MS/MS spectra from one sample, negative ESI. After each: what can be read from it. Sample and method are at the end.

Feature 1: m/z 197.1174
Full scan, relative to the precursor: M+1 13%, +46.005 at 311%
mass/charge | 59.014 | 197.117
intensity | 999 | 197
label | C2H3O2- | C11H17O3- (precursor)
Assignment: The ion is C11H17O3-. May be an in-source fragment. RT = 3.2 min Energy setting: 30.

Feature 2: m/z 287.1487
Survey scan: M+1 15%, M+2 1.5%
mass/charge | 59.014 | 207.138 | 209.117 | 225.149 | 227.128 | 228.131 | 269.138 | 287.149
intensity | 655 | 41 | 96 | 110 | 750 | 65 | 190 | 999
label | C2H3O2- | C13H19O2- (CH4O4 lost) | C12H17O3- (C2H6O3 lost) | C13H21O3- (CH2O3 lost) | C12H19O4- (C2H4O2 lost) | - | C14H21O5- (H2O lost) | C14H23O6- (precursor)
Assignment: The ion is C14H23O6-. RT = 3.2 min Energy setting: 30.

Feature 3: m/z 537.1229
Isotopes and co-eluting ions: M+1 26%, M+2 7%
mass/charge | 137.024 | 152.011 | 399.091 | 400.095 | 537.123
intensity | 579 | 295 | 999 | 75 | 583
label | C7H5O3- | C7H4O4-• | C17H19O11- | - | C24H25O14- (precursor)
Assignment: The ion is C24H25O14-. RT = 3.3 min Energy setting: 30.

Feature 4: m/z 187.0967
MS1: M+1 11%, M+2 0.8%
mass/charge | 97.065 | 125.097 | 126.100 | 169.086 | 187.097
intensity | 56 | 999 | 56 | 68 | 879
label | C6H9O- (C3H6O3 lost) | C8H13O- (CH2O3 lost) | - | C9H13O3- (H2O lost) | C9H15O4- (precursor)
Assignment: [M-H]- of Azelaic acid (C9H16O4); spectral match. O=C(O)CCCCCCCC(=O)O. Belongs to Fatty Acyls. RT = 3.3 min Energy setting: 30.

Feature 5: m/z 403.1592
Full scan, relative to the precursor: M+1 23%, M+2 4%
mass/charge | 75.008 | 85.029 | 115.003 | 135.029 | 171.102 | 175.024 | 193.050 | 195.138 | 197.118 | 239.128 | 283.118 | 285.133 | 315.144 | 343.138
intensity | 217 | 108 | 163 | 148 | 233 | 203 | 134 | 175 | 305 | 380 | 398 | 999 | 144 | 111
label | C2H3O3- | C4H5O2- | C4H3O4- | C4H7O5- | C9H15O3- | C6H7O6- | C10H9O4- | C12H19O2- | C11H17O3- | C13H19O4- | C14H19O6- | C14H21O6- | C15H23O7- (C3H4O3 lost) | C16H23O8- (C2H4O2 lost)
Assignment: The ion is C18H27O10-. RT = 3.2 min Energy setting: 30.

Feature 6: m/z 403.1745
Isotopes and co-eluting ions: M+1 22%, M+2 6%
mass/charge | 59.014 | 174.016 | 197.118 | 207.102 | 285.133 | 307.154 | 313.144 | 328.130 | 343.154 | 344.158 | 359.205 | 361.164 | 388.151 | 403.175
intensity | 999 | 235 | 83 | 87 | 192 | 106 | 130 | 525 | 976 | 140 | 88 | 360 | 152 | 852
label | C2H3O2- | C6H6O6-• | C11H17O3- | C12H15O3- | C14H21O6- | C17H23O5- (C5H4O2 lost) | C19H21O4- (C3H6O3 lost) | C19H20O5-• | C20H23O5- (C2H4O2 lost) | - | - | C20H25O6- (C2H2O lost) | C21H24O7-• | C22H27O7- (precursor)
Assignment: The ion is C22H27O7-. RT = 3.3 min Energy setting: 30.

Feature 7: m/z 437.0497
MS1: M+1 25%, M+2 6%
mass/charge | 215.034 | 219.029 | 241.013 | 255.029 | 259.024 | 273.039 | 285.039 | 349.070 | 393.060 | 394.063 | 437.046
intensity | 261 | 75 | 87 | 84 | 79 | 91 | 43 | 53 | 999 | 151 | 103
label | C12H7O4- | C11H7O5- | - | - | C13H7O6- | C14H9O6- | C15H9O6- | C20H13O6- (C2O4 lost) | C21H13O8- (CO2 lost) | - | C22H13O10- (precursor)
Assignment: Ion C22H13O10-, likely [M-H]- of C22H14O10; structure open. RT = 3.2 min Energy setting: 30.

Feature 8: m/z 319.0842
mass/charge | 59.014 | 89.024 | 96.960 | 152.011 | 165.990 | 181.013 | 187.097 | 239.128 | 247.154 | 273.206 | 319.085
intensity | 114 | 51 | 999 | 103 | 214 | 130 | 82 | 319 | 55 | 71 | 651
label | C2H3O2- | C3H5O3- | HO4S- | C7H4O4-• | - | C8H5O5- | C9H15O4- | C13H19O4- (SO3 lost) | - | - | C13H19O7S- (precursor)
Assignment: Ion C13H19O7S-, likely [M-H]- of C13H20O7S; structure open. RT = 3.2 min Energy setting: 30.

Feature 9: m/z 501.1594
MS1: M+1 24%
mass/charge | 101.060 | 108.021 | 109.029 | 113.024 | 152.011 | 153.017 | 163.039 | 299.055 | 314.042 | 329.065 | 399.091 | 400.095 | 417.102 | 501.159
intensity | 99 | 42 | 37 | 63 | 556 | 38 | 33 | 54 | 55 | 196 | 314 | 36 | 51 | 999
label | C5H9O2- | - | C6H5O2- | C5H5O3- | C7H4O4-• | - | C9H7O3- | - | - | - | C17H19O11- | - | C17H21O12- (C5H8O lost) | C22H29O13- (precursor)
Assignment: Ion C22H29O13-, likely [M-H]- of C22H30O13; structure open. Likely class: Organooxygen compounds. RT = 3.3 min Energy setting: 30.
Structure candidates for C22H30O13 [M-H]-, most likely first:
CCC(C)C(=O)OCC1(O)COC(OC2C(Oc3ccc(O)c(C(=O)O)c3)OCC(O)C2O)C1O (in silico): 0.08
CC(C)CC(=O)OCC1(O)COC(OC2C(Oc3ccc(O)c(C(=O)O)c3)OCC(O)C2O)C1O (in silico): 0.04
none of these: 0.88

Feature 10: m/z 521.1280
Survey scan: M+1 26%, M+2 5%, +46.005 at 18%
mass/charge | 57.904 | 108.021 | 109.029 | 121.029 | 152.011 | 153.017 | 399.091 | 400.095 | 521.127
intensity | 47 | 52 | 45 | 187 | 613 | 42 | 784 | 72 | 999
label | - | - | C6H5O2- | C7H5O2- | C7H4O4-• | - | C17H19O11- | - | C24H25O13- (precursor)
Assignment: The ion is C24H25O13-. RT = 3.2 min Energy setting: 30.

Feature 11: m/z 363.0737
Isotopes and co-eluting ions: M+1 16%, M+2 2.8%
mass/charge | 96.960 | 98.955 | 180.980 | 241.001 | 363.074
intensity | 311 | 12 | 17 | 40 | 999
label | HO4S- | - | C4H5O6S- | C6H9O8S- | C14H19O9S- (precursor)
Assignment: Ion C14H19O9S-, likely [M-H]- of C14H20O9S; structure open. RT = 3.3 min Energy setting: 30.

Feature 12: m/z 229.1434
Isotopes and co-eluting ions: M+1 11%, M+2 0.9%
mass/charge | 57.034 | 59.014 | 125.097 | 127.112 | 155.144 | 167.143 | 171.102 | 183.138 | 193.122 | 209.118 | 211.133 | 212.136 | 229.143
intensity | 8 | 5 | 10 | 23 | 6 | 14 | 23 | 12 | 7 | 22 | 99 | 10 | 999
label | C3H5O- | C2H3O2- | C8H13O- | C8H15O- | C10H19O- (C2H2O3 lost) | C11H19O- (CH2O3 lost) | C9H15O3- (C3H6O lost) | C11H19O2- (CH2O2 lost) | C12H17O2- (2 H2O lost) | - | C12H19O3- (H2O lost) | - | C12H21O4- (precursor)
Assignment: The ion is C12H21O4-. RT = 3.3 min Energy setting: 30.

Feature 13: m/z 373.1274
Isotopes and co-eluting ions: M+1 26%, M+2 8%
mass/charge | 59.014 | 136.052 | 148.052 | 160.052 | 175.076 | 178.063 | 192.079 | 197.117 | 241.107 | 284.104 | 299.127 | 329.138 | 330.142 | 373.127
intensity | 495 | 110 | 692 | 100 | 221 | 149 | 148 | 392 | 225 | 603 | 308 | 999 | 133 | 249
label | C2H3O2- | C8H8O2-• | C9H8O2-• | C10H8O2-• | C11H11O2- | C10H10O3-• | C11H12O3-• | - | C12H17O5- | C17H16O4-• | C18H19O4- (C2H2O3 lost) | C19H21O5- (CO2 lost) | - | C20H21O7- (precursor)
Assignment: Ion C20H21O7-, likely [M-H]- of C20H22O7; structure open. RT = 3.2 min Energy setting: 30.
Structure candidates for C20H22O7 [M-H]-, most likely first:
lariciresinoic acid, COc1cc(CC2COC(c3ccc(O)c(OC)c3)C2C(=O)O)ccc1O: 0.07
isohydroxymatairesinol, COc1cc(CC2C(=O)OC(c3ccc(O)c(OC)c3)C2CO)ccc1O: 0.06
none of these: 0.87

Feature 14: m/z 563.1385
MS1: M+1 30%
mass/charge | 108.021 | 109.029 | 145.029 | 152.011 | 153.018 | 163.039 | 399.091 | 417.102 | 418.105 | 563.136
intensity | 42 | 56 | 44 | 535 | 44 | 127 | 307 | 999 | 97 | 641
label | - | C6H5O2- | C9H5O2- | C7H4O4-• | C7H5O4- | C9H7O3- | C17H19O11- | C17H21O12- | - | C26H27O14- (precursor)
Assignment: Ion C26H27O14-, likely [M-H]- of C26H28O14; structure open. Likely class: Organooxygen compounds. RT = 3.2 min Energy setting: 30.
Structure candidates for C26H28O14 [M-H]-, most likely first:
O=C(C=Cc1ccc(O)cc1)OCC1(O)COC(OC2C(Oc3ccc(O)c(C(=O)O)c3)OCC(O)C2O)C1O (in silico): 0.19
O=C(C=Cc1ccc(O)cc1)OC1(CO)COC(OC2C(Oc3ccc(O)c(C(=O)O)c3)OCC(O)C2O)C1O (in silico): 0.03
none of these: 0.78

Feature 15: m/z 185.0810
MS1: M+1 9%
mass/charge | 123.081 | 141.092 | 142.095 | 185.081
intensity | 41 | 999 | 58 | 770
label | C8H11O- (CH2O3 lost) | C8H13O2- (CO2 lost) | - | C9H13O4- (precursor)
Assignment: Ion C9H13O4-, likely [M-H]- of C9H14O4; structure open. RT = 3.2 min Energy setting: 30.
Structure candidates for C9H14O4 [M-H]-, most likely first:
1,1-Cyclopentanediacetic acid, O=C(O)CC1(CC(=O)O)CCCC1: 0.16
2-[3-(carboxymethyl)cyclopentyl]acetic acid, O=C(O)CC1CCC(CC(=O)O)C1: 0.03
none of these: 0.81

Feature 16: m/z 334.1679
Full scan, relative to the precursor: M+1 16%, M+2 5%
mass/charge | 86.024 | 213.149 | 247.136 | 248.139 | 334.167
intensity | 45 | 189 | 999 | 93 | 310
label | C3H4NO2- | C12H21O3- | C12H23O3S- (C3H5NO2 lost) | - | C15H28NO5S- (precursor)
Assignment: Ion C15H28NO5S-, likely [M-H]- of C15H29NO5S; structure open. Likely class: Carboxylic acids and derivatives. RT = 3.2 min Energy setting: 30.

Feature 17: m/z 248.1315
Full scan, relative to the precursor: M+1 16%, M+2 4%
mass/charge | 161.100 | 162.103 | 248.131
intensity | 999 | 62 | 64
label | C8H17OS- (C3H5NO2 lost) | - | C11H22NO3S- (precursor)
Assignment: Ion C11H22NO3S-, likely [M-H]- of C11H23NO3S; structure open. Likely class: Carboxylic acids and derivatives. RT = 3.3 min Energy setting: 30.
Structure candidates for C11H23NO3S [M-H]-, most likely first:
2-amino-3-(8-hydroxyoctylsulfanyl)propanoic acid, NC(CSCCCCCCCCO)C(=O)O: 0.48
CCCCCCC(O)CSCC(N)C(=O)O (in silico): 0.03
none of these: 0.49

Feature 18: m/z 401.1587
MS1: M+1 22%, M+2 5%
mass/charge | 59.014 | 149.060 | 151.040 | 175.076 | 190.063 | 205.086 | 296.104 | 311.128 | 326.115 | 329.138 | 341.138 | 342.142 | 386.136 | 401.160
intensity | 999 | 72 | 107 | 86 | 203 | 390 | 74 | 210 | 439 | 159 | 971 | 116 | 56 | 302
label | C2H3O2- | C9H9O2- | C8H7O3- | C11H11O2- | C11H10O3-• | C12H13O3- | - | C19H19O4- (C3H6O3 lost) | C19H18O5-• | C19H21O5- (C3H4O2 lost) | C20H21O5- (C2H4O2 lost) | - | - | C22H25O7- (precursor)
Assignment: The ion is C22H25O7-. RT = 3.3 min Energy setting: 30.

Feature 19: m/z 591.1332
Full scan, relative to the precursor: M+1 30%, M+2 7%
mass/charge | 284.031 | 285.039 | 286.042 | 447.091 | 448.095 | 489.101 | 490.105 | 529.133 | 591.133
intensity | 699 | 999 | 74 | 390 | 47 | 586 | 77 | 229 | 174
label | C15H8O6-• | C15H9O6- | - | C21H19O11- | - | C23H21O12- | - | C26H25O12- (CH2O3 lost) | C27H27O15- (precursor)
Assignment: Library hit: CC(O)(CC(=O)O)CC(=O)OCC1OC(Oc2c(-c3ccc(O)cc3)oc3cc(O)cc(O)c3c2=O)C(O)C(O)C1O; C27H28O15; [M-H]-. Stereochemistry is not determined. RT = 3.2 min Energy setting: 30.

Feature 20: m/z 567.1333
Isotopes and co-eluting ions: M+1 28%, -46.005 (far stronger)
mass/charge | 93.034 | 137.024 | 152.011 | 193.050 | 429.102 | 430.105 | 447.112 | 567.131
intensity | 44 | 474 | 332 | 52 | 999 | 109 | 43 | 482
label | C6H5O- | C7H5O3- | C7H4O4-• | C10H9O4- | C18H21O12- | - | C18H23O13- | C25H27O15- (precursor)
Assignment: The ion is C25H27O15-. RT = 3.2 min Energy setting: 30.

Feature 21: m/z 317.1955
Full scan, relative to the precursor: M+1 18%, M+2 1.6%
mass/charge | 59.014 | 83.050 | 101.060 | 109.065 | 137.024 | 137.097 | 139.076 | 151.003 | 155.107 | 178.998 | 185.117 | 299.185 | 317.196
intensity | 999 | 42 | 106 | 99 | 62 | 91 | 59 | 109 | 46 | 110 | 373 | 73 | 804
label | C2H3O2- | C5H7O- | C5H9O2- | C7H9O- | C7H5O3- | C9H13O- | C8H11O2- | - | C9H15O2- | - | C10H17O3- | C16H27O5- (H2O lost) | C16H29O6- (precursor)
Assignment: Ion C16H29O6-, likely [M-H]- of C16H30O6; structure open. RT = 3.3 min Energy setting: 30.

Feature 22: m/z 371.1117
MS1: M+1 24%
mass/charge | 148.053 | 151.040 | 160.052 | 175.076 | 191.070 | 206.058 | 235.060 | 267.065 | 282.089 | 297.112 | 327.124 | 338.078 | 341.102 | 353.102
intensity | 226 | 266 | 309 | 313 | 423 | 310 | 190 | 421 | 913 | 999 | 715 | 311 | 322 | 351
label | C9H8O2-• | C8H7O3- | C10H8O2-• | C11H11O2- | C11H11O3- | C11H10O4-• | C12H11O5- | C16H11O4- | C17H14O4-• | C18H17O4- (C2H2O3 lost) | - | C19H14O6-• | C19H17O6- (CH2O lost) | C20H17O6- (H2O lost)
Assignment: Ion C20H19O7-, likely [M-H]- of C20H20O7; structure open. RT = 3.3 min Energy setting: 30.
Structure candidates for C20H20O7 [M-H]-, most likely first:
COc1cc(C=C2C(=O)OC(c3ccc(O)c(OC)c3)C2CO)ccc1O: 0.15
COc1cc(C2OC(=O)C3C(c4ccc(O)c(OC)c4)OCC23)ccc1O: 0.09
none of these: 0.76

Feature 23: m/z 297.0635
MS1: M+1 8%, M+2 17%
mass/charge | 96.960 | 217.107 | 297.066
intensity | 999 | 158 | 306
label | HO4S- | C10H17O5- (SO3 lost) | C10H17O8S- (precursor)
Assignment: Ion C10H17O8S-, likely [M-H]- of C10H18O8S; structure open. RT = 3.2 min Energy setting: 30.

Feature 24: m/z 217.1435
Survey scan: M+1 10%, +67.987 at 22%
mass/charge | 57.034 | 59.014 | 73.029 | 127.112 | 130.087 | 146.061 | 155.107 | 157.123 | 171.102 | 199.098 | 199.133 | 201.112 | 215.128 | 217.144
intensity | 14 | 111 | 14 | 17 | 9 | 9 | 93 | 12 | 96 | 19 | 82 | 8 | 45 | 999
label | C3H5O- | C2H3O2- | C3H5O2- | C8H15O- (C3H6O3 lost) | - | - | C9H15O2- (C2H6O2 lost) | C9H17O2- (C2H4O2 lost) | C9H15O3- (C2H6O lost) | - | C11H19O3- (H2O lost) | C10H17O4- (CH4 lost) | - | C11H21O4- (precursor)
Assignment: The ion is C11H21O4-. Likely class: Hydroxy acids and derivatives. RT = 3.2 min Energy setting: 30.

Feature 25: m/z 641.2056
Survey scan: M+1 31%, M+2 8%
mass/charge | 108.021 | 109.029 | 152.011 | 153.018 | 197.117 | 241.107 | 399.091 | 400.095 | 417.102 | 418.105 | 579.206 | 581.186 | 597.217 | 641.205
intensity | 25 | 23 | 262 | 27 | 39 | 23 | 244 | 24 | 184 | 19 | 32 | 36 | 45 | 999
label | - | C6H5O2- | C7H4O4-• | C7H5O4- | C11H17O3- | C12H17O5- | C17H19O11- | - | C17H21O12- | - | C28H35O13- (CH2O3 lost) | C27H33O14- (C2H4O2 lost) | C28H37O14- (CO2 lost) | C29H37O16- (precursor)
Assignment: The ion is C29H37O16-. RT = 3.2 min Energy setting: 30.

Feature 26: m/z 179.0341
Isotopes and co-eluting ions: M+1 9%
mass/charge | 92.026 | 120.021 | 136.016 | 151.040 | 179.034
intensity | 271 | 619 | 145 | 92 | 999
label | C6H4O-• | C7H4O2-• | C7H4O3-• | C8H7O3- (CO lost) | C9H7O4- (precursor)
Assignment: Ion C9H7O4-, likely [M-H]- of C9H8O4; structure open. RT = 3.2 min Energy setting: 30.
Structure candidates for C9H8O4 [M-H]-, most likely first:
4-Hydroxyphenylpyruvate, O=C(O)C(=O)Cc1ccc(O)cc1: 0.12
methyl 2-(4-hydroxyphenyl)-2-oxoacetate, COC(=O)C(=O)c1ccc(O)cc1: 0.11
methyl 4-hydroxy-3-oxocyclohepta-1,4,6-triene-1-carboxylate, COC(=O)c1cccc(O)c(=O)c1: 0.05
methyl 3-formyl-4-hydroxybenzoate, COC(=O)c1ccc(O)c(C=O)c1: 0.04
none of these: 0.68

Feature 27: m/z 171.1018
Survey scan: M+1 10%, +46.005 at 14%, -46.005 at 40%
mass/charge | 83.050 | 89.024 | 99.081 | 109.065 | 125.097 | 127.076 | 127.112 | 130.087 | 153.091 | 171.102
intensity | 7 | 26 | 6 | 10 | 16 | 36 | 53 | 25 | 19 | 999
label | C5H7O- (C4H8O2 lost) | C3H5O3- (C6H10 lost) | C6H11O- (C3H4O2 lost) | C7H9O- (C2H6O2 lost) | C8H13O- (CH2O2 lost) | C7H11O2- (C2H4O lost) | C8H15O- (CO2 lost) | - | C9H13O2- (H2O lost) | C9H15O3- (precursor)
Assignment: The ion is C9H15O3-. RT = 3.3 min Energy setting: 30.

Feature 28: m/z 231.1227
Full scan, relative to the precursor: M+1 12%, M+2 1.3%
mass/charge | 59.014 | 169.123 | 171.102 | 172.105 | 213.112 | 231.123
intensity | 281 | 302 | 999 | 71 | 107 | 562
label | C2H3O2- | C10H17O2- (CH2O3 lost) | C9H15O3- (C2H4O2 lost) | - | C11H17O4- (H2O lost) | C11H19O5- (precursor)
Assignment: The ion is C11H19O5-. RT = 3.2 min Energy setting: 30.

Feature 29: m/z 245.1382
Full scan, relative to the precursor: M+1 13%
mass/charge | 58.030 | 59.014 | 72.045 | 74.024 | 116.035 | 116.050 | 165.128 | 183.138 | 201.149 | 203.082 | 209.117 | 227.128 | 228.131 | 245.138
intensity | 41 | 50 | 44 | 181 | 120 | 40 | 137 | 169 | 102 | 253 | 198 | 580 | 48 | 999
label | - | C2H3O2- | - | - | - | - | C11H17O- (CH4O4 lost) | C11H19O2- (CH2O3 lost) | C11H21O3- (CO2 lost) | - | C12H17O3- (2 H2O lost) | C12H19O4- (H2O lost) | - | C12H21O5- (precursor)
Assignment: The ion is C12H21O5-. RT = 3.3 min Energy setting: 30.

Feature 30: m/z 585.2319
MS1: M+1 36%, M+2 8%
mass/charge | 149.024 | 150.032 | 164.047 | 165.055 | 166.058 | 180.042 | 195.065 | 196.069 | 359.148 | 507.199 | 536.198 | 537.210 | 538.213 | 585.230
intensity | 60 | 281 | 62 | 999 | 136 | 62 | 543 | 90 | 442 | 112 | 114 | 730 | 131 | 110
label | C8H5O3- | C8H6O3-• | - | C9H9O3- | - | - | C10H11O4- | - | C20H23O6- | C29H31O8- (C2H6O3 lost) | - | C30H33O9- (CH4O2 lost) | - | C31H37O11- (precursor)
Assignment: Ion C31H37O11-, likely [M-H]- of C31H38O11; structure open. RT = 3.2 min Energy setting: 30.

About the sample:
Species: Medicago sativa (alfalfa silage)
Acquired on: Thermo Orbitrap Exploris 120
Treatment: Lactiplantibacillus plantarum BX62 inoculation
Material: alfalfa silage
Method: negative mode
Sample metadata: factor: BX62 inoculation; chromatography: Reversed phase; Phenomenex Kinetex HILIC (50 x 2.1 mm, 2.6 μm)
Dataset: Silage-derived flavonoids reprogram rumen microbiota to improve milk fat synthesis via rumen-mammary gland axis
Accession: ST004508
